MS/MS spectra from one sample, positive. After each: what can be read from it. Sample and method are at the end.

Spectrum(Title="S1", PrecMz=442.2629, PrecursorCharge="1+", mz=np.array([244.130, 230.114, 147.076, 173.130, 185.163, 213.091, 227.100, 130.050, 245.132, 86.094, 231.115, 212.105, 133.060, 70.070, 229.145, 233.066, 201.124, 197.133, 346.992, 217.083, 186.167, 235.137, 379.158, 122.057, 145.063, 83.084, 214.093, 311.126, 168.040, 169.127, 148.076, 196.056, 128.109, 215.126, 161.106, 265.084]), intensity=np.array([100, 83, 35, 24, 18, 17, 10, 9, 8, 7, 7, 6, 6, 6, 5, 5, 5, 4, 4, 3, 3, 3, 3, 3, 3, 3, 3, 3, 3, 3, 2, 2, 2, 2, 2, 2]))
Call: Likely formula C20H35N5O6 ([M+H]+, ion C20H36N5O6+). tR 1.9 min.
Peaks: 130.050 C5H8NO3+; 147.076 C5H11N2O3+; 173.130 C8H17N2O2+; 201.124 C9H17N2O3+; 213.091 C14H13O2+; 230.114 C9H16N3O4+; 233.066 C10H9N4O3+; 244.130 C10H18N3O4+
Possible structures for C20H35N5O6 [M+H]+ (probability): 0.08 CCC(C)C(N)C(=O)NC(C(=O)N1CCCC1C(=O)NC(CC(N)=O)C(=O)O)C(C)C (in silico); 0.04 CC(C)CC(N)C(=O)NC(C(=O)N1CCCC1C(=O)NC(CC(N)=O)C(=O)O)C(C)C (in silico); 0.88 other

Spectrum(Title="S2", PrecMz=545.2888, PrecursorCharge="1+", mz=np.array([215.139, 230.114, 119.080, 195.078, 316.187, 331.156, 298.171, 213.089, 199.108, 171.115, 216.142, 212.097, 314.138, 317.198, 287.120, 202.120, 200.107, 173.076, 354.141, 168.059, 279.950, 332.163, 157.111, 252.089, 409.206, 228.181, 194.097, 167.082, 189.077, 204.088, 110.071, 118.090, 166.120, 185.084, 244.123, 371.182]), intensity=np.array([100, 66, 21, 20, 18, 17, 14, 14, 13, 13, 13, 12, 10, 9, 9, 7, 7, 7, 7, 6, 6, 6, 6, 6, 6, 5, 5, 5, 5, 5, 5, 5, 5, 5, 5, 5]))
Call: Likely formula C23H40N6O9 ([M+H]+, ion C23H41N6O9+). Class: Carboxylic acids and derivatives. tR 1.9 min.
Peaks: 110.071 C5H8N3+; 166.120 C5H16N3O3+; 167.082 C8H11N2O2+; 171.115 C13H15+; 194.097 C14H12N+; 199.108 C9H15N2O3+; 200.107 C13H14NO+; 215.139 C10H19N2O3+; 228.181 C10H22N5O+; 230.114 C9H16N3O4+; 244.123 C5H18N5O6+; 298.171 C9H24N5O6+; 314.138 C13H20N3O6+; 316.187 C14H26N3O5+; 331.156 C8H23N6O8+; 332.163 C10H26N3O9+; 354.141 C14H20N5O6+
Possible structures for C23H40N6O9 [M+H]+ (probability): 0.22 CC(C)C(NC(=O)C1CCCN1C(=O)C(NC(=O)C(CCC(N)=O)NC(=O)C(N)C(C)O)C(C)O)C(=O)O (in silico); 0.78 other

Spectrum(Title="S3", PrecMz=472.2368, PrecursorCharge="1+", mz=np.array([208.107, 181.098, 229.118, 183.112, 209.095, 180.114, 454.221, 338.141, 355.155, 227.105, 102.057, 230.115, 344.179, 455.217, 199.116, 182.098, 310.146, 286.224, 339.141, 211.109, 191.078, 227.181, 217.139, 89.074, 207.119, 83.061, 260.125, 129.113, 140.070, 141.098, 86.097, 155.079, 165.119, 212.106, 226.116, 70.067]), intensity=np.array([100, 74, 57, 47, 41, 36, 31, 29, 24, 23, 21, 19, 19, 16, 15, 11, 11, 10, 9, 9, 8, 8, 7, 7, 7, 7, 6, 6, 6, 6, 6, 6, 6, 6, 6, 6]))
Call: Likely formula C20H33N5O8 ([M+H]+, ion C20H34N5O8+). tR 1.9 min.
Peaks: 83.061 C4H7N2+; 86.097 C5H12N+; 129.113 C5H13N4+; 140.070 C7H10NO2+; 180.114 C9H14N3O+; 181.098 C9H13N2O2+; 182.098 C13H12N+; 183.112 C9H15N2O2+; 191.078 C5H11N4O4+; 207.119 C16H15+; 208.107 C10H14N3O2+; 209.095 C15H13O+; 211.109 C10H15N2O3+; 212.106 C14H14NO+; 226.116 C5H16N5O5+; 227.181 C17H23+; 229.118 C10H17N2O4+; 230.115 C9H16N3O4+; 286.224 C13H28N5O2+; 339.141 C17H23O7+; 455.217 C20H31N4O8+
Possible structures for C20H33N5O8 [M+H]+ (probability): 0.12 CC(C)C(NC(=O)C(CCC(=O)O)NC(=O)C1CCCN1C(=O)C(N)CCC(N)=O)C(=O)O (in silico); 0.88 other

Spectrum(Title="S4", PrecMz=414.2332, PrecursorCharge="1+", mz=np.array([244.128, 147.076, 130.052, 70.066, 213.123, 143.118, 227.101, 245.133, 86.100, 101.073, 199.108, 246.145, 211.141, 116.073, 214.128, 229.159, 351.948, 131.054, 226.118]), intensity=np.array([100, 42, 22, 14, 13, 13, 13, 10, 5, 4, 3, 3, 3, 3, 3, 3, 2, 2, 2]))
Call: Likely formula C18H31N5O6 ([M+H]+, ion C18H32N5O6+). tR 1.9 min.
Peaks: 70.066 C4H8N+; 130.052 C5H8NO3+; 143.118 C7H15N2O+; 147.076 C5H11N2O3+; 213.123 C10H17N2O3+; 244.128 C10H18N3O4+
Possible structures for C18H31N5O6 [M+H]+ (probability): 0.11 CCC(C)C(NC(=O)CN)C(=O)N1CCCC1C(=O)NC(CCC(N)=O)C(=O)O (in silico); 0.05 CC(C)CC(NC(=O)CN)C(=O)N1CCCC1C(=O)NC(CCC(N)=O)C(=O)O (in silico); 0.84 other

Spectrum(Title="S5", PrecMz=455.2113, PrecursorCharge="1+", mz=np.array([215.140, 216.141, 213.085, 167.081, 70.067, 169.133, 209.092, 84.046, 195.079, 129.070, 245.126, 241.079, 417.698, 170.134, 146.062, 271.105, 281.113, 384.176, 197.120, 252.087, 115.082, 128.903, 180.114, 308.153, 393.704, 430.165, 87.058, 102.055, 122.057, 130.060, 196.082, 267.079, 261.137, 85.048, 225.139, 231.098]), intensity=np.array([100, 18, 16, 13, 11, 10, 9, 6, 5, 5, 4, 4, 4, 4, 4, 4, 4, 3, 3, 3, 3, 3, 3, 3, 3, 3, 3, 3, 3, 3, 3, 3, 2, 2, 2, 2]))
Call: Likely formula C20H30N4O8 ([M+H]+, ion C20H31N4O8+). Class: Polypeptides. tR 2.1 min.
Peaks: 70.067 C4H8N+; 129.070 C10H9+; 167.081 C8H11N2O2+; 169.133 C9H17N2O+; 209.092 C10H13N2O3+; 215.140 C10H19N2O3+
Possible structures for C20H30N4O8 [M+H]+ (probability): 0.22 CC(C)C(NC(=O)C1CCCN1C(=O)C(CCC(=O)O)NC(=O)C1CCC(=O)N1)C(=O)O (in silico); 0.78 other

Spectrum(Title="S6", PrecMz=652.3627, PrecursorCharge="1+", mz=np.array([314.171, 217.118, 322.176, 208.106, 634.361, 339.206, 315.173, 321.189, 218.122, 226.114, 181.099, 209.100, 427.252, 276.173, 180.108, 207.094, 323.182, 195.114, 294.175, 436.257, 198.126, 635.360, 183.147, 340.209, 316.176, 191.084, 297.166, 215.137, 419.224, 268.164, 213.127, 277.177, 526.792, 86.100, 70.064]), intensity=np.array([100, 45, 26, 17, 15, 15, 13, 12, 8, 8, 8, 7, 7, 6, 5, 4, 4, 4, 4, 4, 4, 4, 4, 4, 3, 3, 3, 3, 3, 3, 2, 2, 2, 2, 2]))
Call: Likely formula C30H49N7O9 ([M+H]+, ion C30H50N7O9+). Class: Polypeptides. tR 2.1 min.
Peaks: 181.099 C9H13N2O2+; 195.114 C10H15N2O2+; 226.114 C5H16N5O5+; 634.361 C30H48N7O8+
Possible structures for C30H49N7O9 [M+H]+ (probability): 0.16 CC(C)CC(NC(=O)C1CCCN1C(=O)C(N)CCC(N)=O)C(=O)N1CCCC1C(=O)N1CCCC1C(=O)NC(C(=O)O)C(C)O (in silico); 0.84 other

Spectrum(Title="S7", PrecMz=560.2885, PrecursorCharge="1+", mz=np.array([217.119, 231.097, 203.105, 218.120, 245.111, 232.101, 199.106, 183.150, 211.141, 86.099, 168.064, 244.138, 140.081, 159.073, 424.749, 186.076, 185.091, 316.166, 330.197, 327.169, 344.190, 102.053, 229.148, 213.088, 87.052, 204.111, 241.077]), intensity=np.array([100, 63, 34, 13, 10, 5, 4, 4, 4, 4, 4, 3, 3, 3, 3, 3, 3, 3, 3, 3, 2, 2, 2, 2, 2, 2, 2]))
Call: The ion is C24H42N5O10+. tR 2.1 min.
Peaks: 217.119 C9H17N2O4+; 231.097 C9H15N2O5+

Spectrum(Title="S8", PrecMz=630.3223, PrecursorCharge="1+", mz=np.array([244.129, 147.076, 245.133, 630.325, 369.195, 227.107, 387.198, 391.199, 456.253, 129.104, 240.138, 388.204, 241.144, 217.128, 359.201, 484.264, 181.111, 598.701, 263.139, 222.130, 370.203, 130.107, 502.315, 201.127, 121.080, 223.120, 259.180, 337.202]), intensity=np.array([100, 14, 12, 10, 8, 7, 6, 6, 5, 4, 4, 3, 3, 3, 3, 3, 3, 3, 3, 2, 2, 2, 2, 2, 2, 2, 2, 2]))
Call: Likely formula C30H43N7O8 ([M+H]+, ion C30H44N7O8+). tR 2.2 min.
Peaks: 147.076 C5H11N2O3+; 630.325 precursor
Possible structures for C30H43N7O8 [M+H]+ (probability): 0.23 NCCCCC(NC(=O)C1CCC(=O)N1)C(=O)NC(Cc1ccccc1)C(=O)N1CCCC1C(=O)NC(CCC(N)=O)C(=O)O (in silico); 0.77 other

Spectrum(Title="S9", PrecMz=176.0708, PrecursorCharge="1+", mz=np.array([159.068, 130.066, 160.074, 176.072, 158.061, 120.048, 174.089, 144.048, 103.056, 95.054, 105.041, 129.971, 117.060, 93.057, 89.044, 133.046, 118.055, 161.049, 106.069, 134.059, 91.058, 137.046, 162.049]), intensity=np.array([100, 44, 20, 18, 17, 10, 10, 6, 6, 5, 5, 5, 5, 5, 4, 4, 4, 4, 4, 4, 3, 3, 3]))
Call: Likely formula C10H9NO2 ([M+H]+, ion C10H10NO2+). Class: Quinolines and derivatives. tR 2.3 min.
Peaks: 130.066 C9H8N+; 134.059 C8H8NO+; 158.061 C10H8NO+; 176.072 precursor
Possible structures for C10H9NO2 [M+H]+ (probability): 0.46 1-hydroxy-2-methylquinolin-4-one, Cc1cc(=O)c2ccccc2n1O; 0.54 other

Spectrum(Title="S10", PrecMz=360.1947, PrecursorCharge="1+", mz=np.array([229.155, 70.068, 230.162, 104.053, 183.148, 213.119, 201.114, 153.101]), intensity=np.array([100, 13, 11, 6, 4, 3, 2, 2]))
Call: The ion is C16H30N3O4S+. May be an in-source fragment. tR 2.3 min.
Peaks: 104.053 C4H10NS+; 183.148 C10H19N2O+; 229.155 C11H21N2O3+

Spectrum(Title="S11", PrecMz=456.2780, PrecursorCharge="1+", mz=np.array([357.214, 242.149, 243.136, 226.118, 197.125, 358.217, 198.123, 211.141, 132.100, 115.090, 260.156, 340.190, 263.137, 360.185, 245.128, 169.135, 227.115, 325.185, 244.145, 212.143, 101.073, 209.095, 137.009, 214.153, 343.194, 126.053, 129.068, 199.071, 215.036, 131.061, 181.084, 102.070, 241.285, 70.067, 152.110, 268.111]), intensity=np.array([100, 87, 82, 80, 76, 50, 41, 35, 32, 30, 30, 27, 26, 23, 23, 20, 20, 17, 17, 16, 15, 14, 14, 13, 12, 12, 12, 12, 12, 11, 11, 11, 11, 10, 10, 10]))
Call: Likely formula C21H37N5O6 ([M+H]+, ion C21H38N5O6+). tR 2.4 min.
Peaks: 129.068 C10H9+; 131.061 C8H7N2+; 169.135 C9H17N2O+; 197.125 C5H17N4O4+; 198.123 C9H16N3O2+; 199.071 C8H11N2O4+; 209.095 C15H13O+; 211.141 C6H19N4O4+; 214.153 C10H20N3O2+; 226.118 C10H16N3O3+; 242.149 C11H20N3O3+; 244.145 C14H18N3O+; 245.128 C14H17N2O2+; 325.185 C15H25N4O4+; 343.194 C15H27N4O5+; 357.214 C16H29N4O5+; 360.185 C14H26N5O6+
Possible structures for C21H37N5O6 [M+H]+ (probability): 0.15 CC(C)CC(NC(=O)C(CCC(N)=O)NC(=O)C1CCCN1C(=O)C(N)C(C)C)C(=O)O (in silico); 0.05 CCC(C)C(NC(=O)C(CCC(N)=O)NC(=O)C1CCCN1C(=O)C(N)C(C)C)C(=O)O (in silico); 0.80 other

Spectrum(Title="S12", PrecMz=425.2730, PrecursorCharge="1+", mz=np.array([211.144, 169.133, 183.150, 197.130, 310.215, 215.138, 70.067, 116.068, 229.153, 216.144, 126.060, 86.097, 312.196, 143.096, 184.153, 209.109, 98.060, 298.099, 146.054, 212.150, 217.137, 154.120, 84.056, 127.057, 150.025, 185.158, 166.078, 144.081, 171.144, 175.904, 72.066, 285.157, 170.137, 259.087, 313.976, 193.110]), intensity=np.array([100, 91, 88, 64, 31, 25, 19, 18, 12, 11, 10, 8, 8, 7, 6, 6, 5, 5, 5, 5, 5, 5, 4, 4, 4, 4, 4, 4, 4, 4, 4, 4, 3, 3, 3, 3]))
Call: Likely formula C21H36N4O5 ([M+H]+, ion C21H37N4O5+). tR 2.4 min.
Peaks: 84.056 C3H6N3+; 86.097 C5H12N+; 98.060 C5H8NO+; 144.081 C10H10N+; 146.054 C4H8N3O3+; 169.133 C9H17N2O+; 183.150 C10H19N2O+; 197.130 C10H17N2O2+; 209.109 C14H13N2+; 211.144 C11H19N2O2+; 215.138 C10H19N2O3+; 229.153 C11H21N2O3+; 312.196 C20H26NO2+
Possible structures for C21H36N4O5 [M+H]+ (probability): 0.14 CC(C)CC(N)C(=O)N1CCCC1C(=O)NC(C(=O)N1CCCC1C(=O)O)C(C)C (in silico); 0.04 CCC(C)C(N)C(=O)N1CCCC1C(=O)NC(C(=O)N1CCCC1C(=O)O)C(C)C (in silico); 0.82 other

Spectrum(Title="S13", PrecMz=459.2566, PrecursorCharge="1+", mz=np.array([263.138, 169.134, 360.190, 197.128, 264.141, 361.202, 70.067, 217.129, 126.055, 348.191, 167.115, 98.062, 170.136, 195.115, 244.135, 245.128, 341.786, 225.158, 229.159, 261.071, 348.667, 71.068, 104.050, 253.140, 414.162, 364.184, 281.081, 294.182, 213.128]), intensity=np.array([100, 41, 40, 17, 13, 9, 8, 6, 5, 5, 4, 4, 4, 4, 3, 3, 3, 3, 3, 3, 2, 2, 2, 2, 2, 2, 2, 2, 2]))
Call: Likely formula C24H34N4O5 ([M+H]+, ion C24H35N4O5+). Class: Polypeptides. tR 2.5 min.
Peaks: 70.067 C4H8N+; 126.055 C6H8NO2+; 167.115 C4H15N4O3+; 169.134 C9H17N2O+; 197.128 C10H17N2O2+; 217.129 C8H17N4O3+; 263.138 C14H19N2O3+; 348.191 C18H26N3O4+; 360.190 C19H26N3O4+
Possible structures for C24H34N4O5 [M+H]+ (probability): 0.23 CC(C)C(N)C(=O)N1CCCC1C(=O)N1CCCC1C(=O)NC(Cc1ccccc1)C(=O)O (in silico); 0.77 other

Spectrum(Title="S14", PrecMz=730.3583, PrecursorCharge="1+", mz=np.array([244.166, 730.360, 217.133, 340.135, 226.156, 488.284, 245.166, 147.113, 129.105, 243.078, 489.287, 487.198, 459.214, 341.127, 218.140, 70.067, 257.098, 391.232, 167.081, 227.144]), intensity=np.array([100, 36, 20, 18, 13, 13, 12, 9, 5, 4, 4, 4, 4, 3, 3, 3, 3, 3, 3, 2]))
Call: Likely formula C35H51N7O8S ([M+H]+, ion C35H52N7O8S+). Class: Polypeptides. tR 2.6 min.
Peaks: 147.113 C6H15N2O2+; 217.133 C13H17N2O+; 226.156 C11H20N3O2+; 244.166 C11H22N3O3+; 730.360 precursor
Possible structures for C35H51N7O8S [M+H]+ (probability): 0.22 CSCCC(NC(=O)C1CCC(=O)N1)C(=O)N1CCCC1C(=O)NC(Cc1ccccc1)C(=O)N1CCCC1C(=O)NC(CCCCN)C(=O)O (in silico); 0.78 other

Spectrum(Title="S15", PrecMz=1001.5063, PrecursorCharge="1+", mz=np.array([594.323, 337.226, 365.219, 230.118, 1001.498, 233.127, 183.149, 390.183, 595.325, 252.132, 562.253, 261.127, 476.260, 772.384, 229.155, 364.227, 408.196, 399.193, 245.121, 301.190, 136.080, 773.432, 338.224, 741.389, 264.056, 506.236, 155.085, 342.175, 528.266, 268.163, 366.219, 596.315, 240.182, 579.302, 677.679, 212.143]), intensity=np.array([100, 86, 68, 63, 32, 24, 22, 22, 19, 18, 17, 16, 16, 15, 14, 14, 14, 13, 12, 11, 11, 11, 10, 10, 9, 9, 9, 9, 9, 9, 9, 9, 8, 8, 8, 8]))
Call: Likely formula C50H68N10O12 ([M+H]+, ion C50H69N10O12+). tR 2.9 min.
Peaks: 155.085 C12H11+; 183.149 C10H19N2O+; 212.143 C15H18N+; 229.155 C11H21N2O3+; 230.118 C14H16NO2+; 240.182 C11H22N5O+; 1001.498 precursor
Possible structures for C50H68N10O12 [M+H]+ (probability): 0.48 CCC(C)C(NC(=O)C1CCCN1C(=O)CNC(=O)C1CCCN1C(=O)C(Cc1ccccc1)NC(=O)C1CCCN1C(=O)C(N)Cc1ccc(O)cc1)C(=O)N1CCCC1C(=O)NC(CC(N)=O)C(=O)O; 0.52 other

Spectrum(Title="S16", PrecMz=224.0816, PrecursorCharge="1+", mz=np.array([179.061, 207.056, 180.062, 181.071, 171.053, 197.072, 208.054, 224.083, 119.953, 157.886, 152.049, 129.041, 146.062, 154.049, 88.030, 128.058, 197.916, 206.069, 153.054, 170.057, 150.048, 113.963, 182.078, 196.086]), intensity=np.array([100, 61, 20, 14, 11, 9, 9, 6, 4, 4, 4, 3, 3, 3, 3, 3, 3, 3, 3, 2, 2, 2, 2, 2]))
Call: [M+H]+ of C13H9N3O: phenazine-1-carboxamide, NC(=O)c1cccc2nc3ccccc3nc12. Class: Diazanaphthalenes. tR 3.1 min.
Peaks: 179.061 C12H7N2+; 197.072 C12H9N2O+; 207.056 C13H7N2O+; 224.083 precursor
Possible structures for C13H9N3O [M+H]+ (probability): 0.93 phenazine-1-carboxamide, NC(=O)c1cccc2nc3ccccc3nc12; 0.07 other

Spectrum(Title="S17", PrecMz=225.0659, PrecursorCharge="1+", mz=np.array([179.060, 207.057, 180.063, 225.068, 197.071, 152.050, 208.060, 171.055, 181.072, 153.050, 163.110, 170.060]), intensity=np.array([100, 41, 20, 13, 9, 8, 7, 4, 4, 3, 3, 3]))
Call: [M+H]+ of C13H8N2O2: phenazine-1-carboxylic acid, O=C(O)c1cccc2nc3ccccc3nc12. tR 3.4 min.
Peaks: 152.050 C11H6N+; 171.055 C10H7N2O+; 179.060 C12H7N2+; 197.071 C12H9N2O+; 207.057 C13H7N2O+; 225.068 precursor
Possible structures for C13H8N2O2 [M+H]+ (probability): 0.95 phenazine-1-carboxylic acid, O=C(O)c1cccc2nc3ccccc3nc12; 0.05 other

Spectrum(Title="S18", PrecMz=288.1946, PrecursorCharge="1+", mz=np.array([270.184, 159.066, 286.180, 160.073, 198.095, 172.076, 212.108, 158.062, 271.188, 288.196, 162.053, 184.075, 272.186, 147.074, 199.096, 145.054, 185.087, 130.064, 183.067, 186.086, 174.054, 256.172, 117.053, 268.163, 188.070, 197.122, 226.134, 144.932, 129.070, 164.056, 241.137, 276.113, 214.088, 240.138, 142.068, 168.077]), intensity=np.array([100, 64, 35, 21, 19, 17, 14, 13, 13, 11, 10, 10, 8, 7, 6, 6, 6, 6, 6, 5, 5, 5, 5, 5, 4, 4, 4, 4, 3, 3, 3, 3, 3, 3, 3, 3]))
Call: The ion is C18H26NO2+. tR 3.8 min.
Peaks: 130.064 C9H8N+; 158.062 C10H8NO+; 162.053 C9H8NO2+; 172.076 C11H10NO+; 174.054 C10H8NO2+; 188.070 C11H10NO2+; 256.172 C17H22NO+; 270.184 C18H24NO+; 288.196 precursor

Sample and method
Source: Pseudomonas aeruginosa
Mass spectrometer: microTOF LC
Strain: PA14
Genotype: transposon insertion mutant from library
Extract: ethyl acetate/methanol
Dataset: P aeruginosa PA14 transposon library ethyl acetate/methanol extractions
Tags: proteomics
Accession: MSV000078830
